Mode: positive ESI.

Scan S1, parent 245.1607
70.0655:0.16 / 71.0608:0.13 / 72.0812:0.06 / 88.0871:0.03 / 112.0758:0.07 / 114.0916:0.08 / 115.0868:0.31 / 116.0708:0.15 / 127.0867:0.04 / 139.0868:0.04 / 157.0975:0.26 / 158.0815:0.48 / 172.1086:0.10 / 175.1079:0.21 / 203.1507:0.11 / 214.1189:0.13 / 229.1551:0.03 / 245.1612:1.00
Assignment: C10H21N4O3+; most likely C10H20N4O3 as [M+H]+. No structure assigned. Likely class: Carboxylic acids and derivatives. (p = 0.98). RT 0.3 min.
Ranked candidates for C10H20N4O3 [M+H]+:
CN=C(NC)NCCCC(NC(C)=O)C(=O)O (in silico) (0.23)
other (0.77)
Peak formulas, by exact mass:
245.1612 C10H21N4O3+ (precursor)
214.1189 C9H16N3O3+ loss of CH5N
203.1507 C8H19N4O2+ loss of C2H2O
175.1079 C7H15N2O3+ loss of C3H6N2
172.1086 C7H14N3O2+ loss of C3H7NO
158.0815 C7H12NO3+ loss of C3H9N3
157.0975 C7H13N2O2+ loss of C3H8N2O
139.0868 C7H11N2O+
127.0867 C6H11N2O+
116.0708 C5H10NO2+
115.0868 C5H11N2O+
114.0916 C6H12NO+
112.0758 C6H10NO+
88.0871 C3H10N3+
72.0812 C4H10N+
71.0608 C3H7N2+
70.0655 C4H8N+

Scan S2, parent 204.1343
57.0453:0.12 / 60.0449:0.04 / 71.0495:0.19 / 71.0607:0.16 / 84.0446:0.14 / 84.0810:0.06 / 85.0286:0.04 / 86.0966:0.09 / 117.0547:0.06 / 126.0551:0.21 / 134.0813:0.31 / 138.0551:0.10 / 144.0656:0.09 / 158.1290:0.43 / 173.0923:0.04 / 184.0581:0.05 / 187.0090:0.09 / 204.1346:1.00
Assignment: C8H18N3O3+; most likely C8H17N3O3 as [M+H]+. No structure assigned. (p = 0.95). RT 0.4 min.
Ranked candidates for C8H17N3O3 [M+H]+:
CN=C(NC)NCCCC(O)C(=O)O (in silico) (0.20)
other (0.80)
Peak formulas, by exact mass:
204.1346 C8H18N3O3+ (precursor)
173.0923 C7H13N2O3+ loss of CH5N
158.1290 C7H16N3O+ loss of CH2O2
144.0656 C6H10NO3+ loss of C2H8N2
134.0813 C5H12NO3+ loss of C3H6N2
126.0551 C6H8NO2+ loss of C2H10N2O
117.0547 C5H9O3+ loss of C3H9N3
86.0966 C5H12N+
85.0286 C4H5O2+
84.0810 C5H10N+
84.0446 C4H6NO+
71.0607 C3H7N2+
71.0495 C4H7O+
60.0449 C2H6NO+
57.0453 C2H5N2+

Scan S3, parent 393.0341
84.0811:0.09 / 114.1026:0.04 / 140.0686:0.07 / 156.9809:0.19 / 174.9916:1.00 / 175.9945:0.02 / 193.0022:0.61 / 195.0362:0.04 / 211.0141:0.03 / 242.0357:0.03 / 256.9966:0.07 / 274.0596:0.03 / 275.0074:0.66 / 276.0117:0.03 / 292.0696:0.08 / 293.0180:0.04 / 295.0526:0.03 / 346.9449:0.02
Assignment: Not annotated. RT 0.4 min.

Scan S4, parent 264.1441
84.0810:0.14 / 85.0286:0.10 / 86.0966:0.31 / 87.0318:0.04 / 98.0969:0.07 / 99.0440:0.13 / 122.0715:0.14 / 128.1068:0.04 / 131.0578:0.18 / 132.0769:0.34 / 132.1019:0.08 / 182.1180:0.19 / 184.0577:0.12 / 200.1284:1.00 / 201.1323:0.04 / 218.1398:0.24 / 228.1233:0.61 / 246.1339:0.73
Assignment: C11H22NO6+; most likely C11H21NO6 as [M+H]+. No structure assigned. Likely class: Carboxylic acids and derivatives. (p = 0.96). RT 0.4 min.
Ranked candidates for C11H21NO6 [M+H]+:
CC(C)CC(NCC(=O)C(O)C(O)CO)C(=O)O (0.42)
CC(C)CC(NCC1(O)OCC(O)C1O)C(=O)O (in silico) (0.06)
CCC(C)C(NCC(=O)C(O)C(O)CO)C(=O)O (0.04)
other (0.48)
Peak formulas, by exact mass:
246.1339 C11H20NO5+ loss of H2O
228.1233 C11H18NO4+ loss of 2 H2O
218.1398 C10H20NO4+ loss of CH2O2
200.1284 C10H18NO3+ loss of CH2O2 + H2O
182.1180 C10H16NO2+ loss of CH6O4
132.1019 C6H14NO2+
99.0440 C5H7O2+
98.0969 C6H12N+
86.0966 C5H12N+
85.0286 C4H5O2+
84.0810 C5H10N+

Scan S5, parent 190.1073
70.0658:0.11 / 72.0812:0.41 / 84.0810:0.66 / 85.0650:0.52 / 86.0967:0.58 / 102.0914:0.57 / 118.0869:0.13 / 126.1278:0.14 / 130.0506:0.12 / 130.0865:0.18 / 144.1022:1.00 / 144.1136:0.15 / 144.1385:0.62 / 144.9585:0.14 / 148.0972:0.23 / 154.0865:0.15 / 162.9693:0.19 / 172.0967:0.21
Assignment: Composition C8H16NO4+; not identified further. Likely class: Carboxylic acids and derivatives. (p = 1.00). RT 0.5 min.
Peak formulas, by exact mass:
172.0967 C8H14NO3+ loss of H2O
154.0865 C8H12NO2+ loss of 2 H2O
148.0972 C6H14NO3+ loss of C2H2O
144.1022 C7H14NO2+ loss of CH2O2
130.0865 C6H12NO2+ loss of C2H4O2
130.0506 C5H8NO3+ loss of C3H8O
118.0869 C5H12NO2+ loss of C3H4O2
102.0914 C5H12NO+ loss of C3H4O3
86.0967 C5H12N+
85.0650 C5H9O+
84.0810 C5H10N+
72.0812 C4H10N+
70.0658 C4H8N+

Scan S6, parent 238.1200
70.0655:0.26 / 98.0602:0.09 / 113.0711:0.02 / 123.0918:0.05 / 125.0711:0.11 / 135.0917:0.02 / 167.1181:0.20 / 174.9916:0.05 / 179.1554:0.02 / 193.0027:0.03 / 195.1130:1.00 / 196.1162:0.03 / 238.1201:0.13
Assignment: Composition C11H16N3O3+; not identified further. (p = 0.91). RT 0.5 min.
Peak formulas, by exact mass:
238.1201 C11H16N3O3+ (precursor)
195.1130 C10H15N2O2+ loss of HNCO
167.1181 C9H15N2O+ loss of C2HNO2
125.0711 C6H9N2O+
123.0918 C7H11N2+
98.0602 C5H8NO+
70.0655 C4H8N+

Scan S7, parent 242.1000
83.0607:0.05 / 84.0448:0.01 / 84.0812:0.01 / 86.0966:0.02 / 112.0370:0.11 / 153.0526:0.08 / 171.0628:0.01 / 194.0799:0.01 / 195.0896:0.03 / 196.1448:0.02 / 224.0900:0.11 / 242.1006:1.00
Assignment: [M+Na]+ of C9H17NO5. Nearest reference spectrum pantothenic acid, CC(C)(CO)C(O)C(=O)NCCC(=O)O; the fit is partial, so an isomer is as likely. RT 0.5 min.
Peak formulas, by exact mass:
242.1006 C9H17NNaO5+ (precursor)
224.0900 C9H15NNaO4+ loss of H2O
194.0799 C8H13NNaO3+ loss of CH4O2
171.0628 C6H12NaO4+ loss of C3H5NO
153.0526 C6H10NaO3+ loss of C3H7NO2
112.0370 C3H7NNaO2+

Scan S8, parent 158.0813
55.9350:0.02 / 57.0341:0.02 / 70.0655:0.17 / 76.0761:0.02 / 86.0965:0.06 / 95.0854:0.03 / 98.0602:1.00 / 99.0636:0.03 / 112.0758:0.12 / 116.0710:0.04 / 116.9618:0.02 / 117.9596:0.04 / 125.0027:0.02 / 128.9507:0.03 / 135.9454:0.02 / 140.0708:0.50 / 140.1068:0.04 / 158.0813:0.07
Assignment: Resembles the [M+H-2H2O]+ spectrum of pantothenic acid (CC(C)(CO)C(O)C(=O)NCCC(=O)O, m/z 184.0968); the precursor differs by -C2H2. (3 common, 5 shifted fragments) That gives C7H12NO3+. Treat the relationship as a lead only. RT 0.5 min.
Peak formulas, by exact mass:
158.0813 C7H12NO3+ (precursor)
140.0708 C7H10NO2+ loss of H2O
116.0710 C5H10NO2+ loss of C2H2O
112.0758 C6H10NO+ loss of CH2O2
98.0602 C5H8NO+ loss of C2H4O2
86.0965 C5H12N+ loss of C2O3
76.0761 C3H10NO+ loss of C4H2O2
70.0655 C4H8N+ loss of C3H4O3

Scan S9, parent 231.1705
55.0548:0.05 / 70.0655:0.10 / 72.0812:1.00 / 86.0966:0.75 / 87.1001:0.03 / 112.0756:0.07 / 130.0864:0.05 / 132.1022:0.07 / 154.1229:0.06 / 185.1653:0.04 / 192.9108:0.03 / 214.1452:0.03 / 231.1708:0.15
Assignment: [M+H]+, C11H22N2O3, CCC(C)C(NC(=O)C(N)C(C)C)C(=O)O, ValylIsoleucine [level 2] Isomers are not excluded. Class: Organic acids and derivatives / Carboxylic acids and derivatives. RT 0.8 min.
Peak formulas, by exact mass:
231.1708 C11H23N2O3+ (precursor)
185.1653 C10H21N2O+ loss of CH2O2
132.1022 C6H14NO2+ loss of C5H9NO
86.0966 C5H12N+
72.0812 C4H10N+
70.0655 C4H8N+
55.0548 C4H7+

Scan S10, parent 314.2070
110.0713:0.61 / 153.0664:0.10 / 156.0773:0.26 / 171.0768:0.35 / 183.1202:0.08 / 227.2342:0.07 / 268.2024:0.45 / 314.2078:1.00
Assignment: Composition C15H28N3O4+; not identified further. (p = 0.98). RT 1.0 min.
Ranked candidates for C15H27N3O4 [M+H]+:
CCCCCC(O)C(CCO)n1cnc(CC(N)C(=O)O)c1 (in silico) (0.15)
other (0.85)
Peak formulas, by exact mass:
314.2078 C15H28N3O4+ (precursor)
268.2024 C14H26N3O2+ loss of CH2O2
171.0768 C7H11N2O3+
156.0773 C6H10N3O2+
153.0664 C7H9N2O2+
110.0713 C5H8N3+

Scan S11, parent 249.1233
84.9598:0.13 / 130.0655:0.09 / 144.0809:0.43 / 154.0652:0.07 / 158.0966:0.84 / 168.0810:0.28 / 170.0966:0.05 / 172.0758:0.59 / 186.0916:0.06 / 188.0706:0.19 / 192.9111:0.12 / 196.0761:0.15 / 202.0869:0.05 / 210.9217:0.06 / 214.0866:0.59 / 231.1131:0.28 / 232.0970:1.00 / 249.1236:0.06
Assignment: C13H17N2O3+; most likely C13H16N2O3 as [M+H]+. No structure assigned. (p = 0.80). RT 1.1 min.
Ranked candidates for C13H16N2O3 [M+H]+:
2-amino-3-[2-(2-hydroxyethyl)-1H-indol-3-yl]propanoic acid, NC(Cc1c(CCO)[nH]c2ccccc12)C(=O)O (0.19)
NC(CC12OCCC1Nc1ccccc12)C(=O)O (0.03)
NC(CC12CCOC1Nc1ccccc12)C(=O)O (0.03)
other (0.75)
Peak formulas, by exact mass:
249.1236 C13H17N2O3+ (precursor)
232.0970 C13H14NO3+ loss of NH3
231.1131 C13H15N2O2+ loss of H2O
214.0866 C13H12NO2+ loss of H2O + NH3
202.0869 C12H12NO2+ loss of CH5NO
196.0761 C13H10NO+ loss of 2 H2O + NH3
188.0706 C11H10NO2+ loss of C2H7NO
186.0916 C12H12NO+ loss of CH5NO2
172.0758 C11H10NO+ loss of C2H7NO2
170.0966 C12H12N+ loss of CH5NO3
168.0810 C12H10N+ loss of CH7NO3
158.0966 C11H12N+ loss of C2H5NO3
154.0652 C11H8N+ loss of C2H9NO3
144.0809 C10H10N+
130.0655 C9H8N+

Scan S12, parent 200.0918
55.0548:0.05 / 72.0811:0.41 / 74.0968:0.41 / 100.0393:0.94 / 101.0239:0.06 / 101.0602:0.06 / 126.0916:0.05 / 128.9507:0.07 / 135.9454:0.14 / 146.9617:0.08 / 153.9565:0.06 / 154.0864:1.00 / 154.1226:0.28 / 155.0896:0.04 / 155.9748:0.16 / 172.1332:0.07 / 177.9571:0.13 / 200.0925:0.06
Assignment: Composition C9H14NO4+; not identified further. Likely class: Carboxylic acids and derivatives. (p = 1.00). RT 1.1 min.
Ranked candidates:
2-(3-carboxypropanoylamino)-3-methylbutanoic acid, CC(C)C(NC(=O)CCC(=O)O)C(=O)O as [M+H-H2O]+ (0.41)
2-(2,5-dihydroxypyrrol-1-yl)-3-methylbutanoic acid, CC(C)C(C(=O)O)n1c(O)ccc1O as [M+H]+ (0.03)
other (0.56)
Peak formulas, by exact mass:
200.0925 C9H14NO4+ (precursor)
154.0864 C8H12NO2+ loss of CH2O2
126.0916 C7H12NO+ loss of C2H2O3
101.0602 C5H9O2+ loss of C4H5NO2
101.0239 C4H5O3+ loss of C5H9NO
100.0393 C4H6NO2+
72.0811 C4H10N+
55.0548 C4H7+

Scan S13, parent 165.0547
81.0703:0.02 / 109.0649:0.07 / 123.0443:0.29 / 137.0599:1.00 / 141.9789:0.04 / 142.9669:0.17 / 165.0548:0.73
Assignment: Composition C9H9O3+; not identified further. (p = 0.97). RT 1.2 min.
Peak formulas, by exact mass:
165.0548 C9H9O3+ (precursor)
137.0599 C8H9O2+ loss of CO
123.0443 C7H7O2+ loss of C2H2O
109.0649 C7H9O+ loss of C2O2

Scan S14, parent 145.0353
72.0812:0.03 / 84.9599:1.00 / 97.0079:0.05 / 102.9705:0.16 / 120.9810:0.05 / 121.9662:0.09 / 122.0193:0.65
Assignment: Unassigned. RT 1.9 min.

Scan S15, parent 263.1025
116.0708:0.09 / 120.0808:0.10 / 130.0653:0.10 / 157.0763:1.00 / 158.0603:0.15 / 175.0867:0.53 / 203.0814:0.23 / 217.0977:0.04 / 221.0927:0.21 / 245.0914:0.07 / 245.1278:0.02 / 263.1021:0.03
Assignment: C13H15N2O4+; most likely C13H14N2O4 as [M+H]+. No structure assigned. Likely class: Indoles and derivatives. (p = 0.99). RT 2.0 min.
Ranked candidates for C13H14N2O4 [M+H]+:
CC(=O)N1C(C(=O)O)CC2(O)c3ccccc3NC12 (0.40)
2-acetamido-3-(2-oxo-1,3-dihydroindol-3-yl)propanoic acid, CC(=O)NC(CC1C(=O)Nc2ccccc21)C(=O)O (0.16)
other (0.44)
Peak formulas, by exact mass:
263.1021 C13H15N2O4+ (precursor)
245.0914 C13H13N2O3+ loss of H2O
221.0927 C11H13N2O3+ loss of C2H2O
203.0814 C11H11N2O2+ loss of C2H4O2
175.0867 C10H11N2O+ loss of C3H4O3
158.0603 C10H8NO+
157.0763 C10H9N2+
130.0653 C9H8N+
120.0808 C8H10N+
116.0708 C5H10NO2+

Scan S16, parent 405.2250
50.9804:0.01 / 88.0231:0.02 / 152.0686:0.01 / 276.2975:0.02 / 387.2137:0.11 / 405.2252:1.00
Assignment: Composition C21H34NaO6+; not identified further. (p = 0.94). RT 2.1 min.
Ranked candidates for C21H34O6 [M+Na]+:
Stemphyloxin I, CCC(CO)C1C(C)(O)C(=O)C2CC(C)(O)CC(C)C2C1(C)C(=O)C=CO (0.35)
Bicycloalternarene B, CC(=CCCC(C)(O)C1CC2=C(CCC(O)C2=O)O1)CCC(O)C(C)(C)O (0.06)
Bicycloalternarene A, CC(C)=CCCC(C)(O)C(O)CCC(C)(O)C1CC2=C(CCC(O)C2=O)O1 (0.04)
other (0.55)
Peak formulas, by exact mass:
405.2252 C21H34NaO6+ (precursor)
387.2137 C21H32NaO5+ loss of H2O

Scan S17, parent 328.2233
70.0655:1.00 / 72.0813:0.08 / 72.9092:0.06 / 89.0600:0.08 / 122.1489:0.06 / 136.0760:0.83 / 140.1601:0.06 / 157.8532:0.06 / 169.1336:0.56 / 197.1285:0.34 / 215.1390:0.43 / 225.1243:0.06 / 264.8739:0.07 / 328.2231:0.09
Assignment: C16H30N3O4+; most likely C16H29N3O4 as [M+H]+. No structure assigned. (p = 0.98). RT 2.4 min.
Ranked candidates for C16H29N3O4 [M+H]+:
Pro-Val-Ile, CCC(C)C(NC(=O)C(NC(=O)C1CCCN1)C(C)C)C(=O)O (0.08)
Diprotin B, CC(C)CC(NC(=O)C1CCCN1C(=O)C(N)C(C)C)C(=O)O (0.05)
other (0.87)
Peak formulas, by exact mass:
328.2231 C16H30N3O4+ (precursor)
225.1243 C11H17N2O3+
215.1390 C10H19N2O3+
197.1285 C10H17N2O2+
169.1336 C9H17N2O+
136.0760 C8H10NO+
72.0813 C4H10N+
70.0655 C4H8N+

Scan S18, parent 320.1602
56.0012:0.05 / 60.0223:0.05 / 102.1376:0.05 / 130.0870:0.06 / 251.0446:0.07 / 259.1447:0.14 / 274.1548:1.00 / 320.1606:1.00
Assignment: Ion formula probably C16H22N3O4+. (p = 0.65). RT 2.4 min.
Peak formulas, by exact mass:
320.1606 C16H22N3O4+ (precursor)
274.1548 C15H20N3O2+ loss of CH2O2
259.1447 C15H19N2O2+ loss of CH3NO2
130.0870 C6H12NO2+

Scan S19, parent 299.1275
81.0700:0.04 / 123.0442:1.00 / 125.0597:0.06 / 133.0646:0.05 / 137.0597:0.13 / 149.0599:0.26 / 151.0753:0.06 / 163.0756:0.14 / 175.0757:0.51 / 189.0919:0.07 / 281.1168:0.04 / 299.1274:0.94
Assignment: Composition C18H19O4+; not identified further. (p = 1.00). RT 2.5 min.
Peak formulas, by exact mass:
299.1274 C18H19O4+ (precursor)
189.0919 C12H13O2+
175.0757 C11H11O2+
163.0756 C10H11O2+
151.0753 C9H11O2+
149.0599 C9H9O2+
137.0597 C8H9O2+
133.0646 C9H9O+
125.0597 C7H9O2+
123.0442 C7H7O2+

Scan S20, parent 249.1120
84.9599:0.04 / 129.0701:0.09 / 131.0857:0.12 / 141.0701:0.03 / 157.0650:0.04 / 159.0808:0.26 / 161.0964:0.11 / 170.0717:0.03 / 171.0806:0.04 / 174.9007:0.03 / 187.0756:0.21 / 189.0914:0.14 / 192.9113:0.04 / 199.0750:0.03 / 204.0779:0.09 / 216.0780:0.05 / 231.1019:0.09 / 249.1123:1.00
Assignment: Composition C14H17O4+; not identified further. (p = 1.00). RT 2.7 min.
Peak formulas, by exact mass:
249.1123 C14H17O4+ (precursor)
231.1019 C14H15O3+ loss of H2O
216.0780 C13H12O3+•
204.0779 C12H12O3+•
199.0750 C13H11O2+ loss of CH6O2
189.0914 C12H13O2+ loss of C2H4O2
187.0756 C12H11O2+ loss of C2H6O2
171.0806 C12H11O+ loss of C2H6O3
161.0964 C11H13O+ loss of C3H4O3
159.0808 C11H11O+ loss of C3H6O3
157.0650 C11H9O+ loss of C3H8O3
141.0701 C11H9+
131.0857 C10H11+
129.0701 C10H9+

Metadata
Organism: Rattus norvegicus
MS platform: Q Exactive
Preparation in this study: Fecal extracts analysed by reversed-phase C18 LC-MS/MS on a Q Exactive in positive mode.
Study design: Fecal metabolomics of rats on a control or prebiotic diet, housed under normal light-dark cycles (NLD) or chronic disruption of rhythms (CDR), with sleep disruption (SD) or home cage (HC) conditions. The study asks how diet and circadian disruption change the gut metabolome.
Material: feces
Setting: normal light-dark cycle
Treatment: prebiotic diet
Study: ONR Primary - Rat - fecal
